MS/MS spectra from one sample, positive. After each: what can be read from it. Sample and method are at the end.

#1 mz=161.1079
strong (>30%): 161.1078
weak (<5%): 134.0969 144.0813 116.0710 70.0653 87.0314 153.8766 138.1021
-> Fragment formulas: 144.0813 C10H10N+, 134.0969 C9H12N+, 70.0653 C4H8N+. Ion formula C10H13N2+; adduct and structure open. Energy setting: 20.

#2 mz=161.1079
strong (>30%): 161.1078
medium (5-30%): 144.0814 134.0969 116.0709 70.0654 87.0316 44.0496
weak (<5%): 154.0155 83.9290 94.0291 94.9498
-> Peaks explained: 144.0814 C10H10N+, 134.0969 C9H12N+, 70.0654 C4H8N+, 44.0496 C2H6N+. Ion formula C10H13N2+; adduct and structure open. Energy setting: 20.

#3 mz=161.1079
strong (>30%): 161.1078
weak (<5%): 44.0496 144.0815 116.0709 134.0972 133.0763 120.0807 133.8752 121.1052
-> Fragment formulas: 144.0815 C10H10N+, 134.0972 C9H12N+, 133.0763 C8H9N2+, 44.0496 C2H6N+. Ion formula C10H13N2+; adduct and structure open. Energy setting: 20.

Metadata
Organism or sample type: Bacteroides uniformis
MS platform: Thermo Orbitrap Exploris 480
This injection: medium: tryptic soy broth; material: culture supernatant; strain: strain B1; chromatography: Reversed phase; CORTECS UPLC T3 (50 x 2.1mm, 1.6um); condition: Control; sample source: Human gut bacteria
Dataset: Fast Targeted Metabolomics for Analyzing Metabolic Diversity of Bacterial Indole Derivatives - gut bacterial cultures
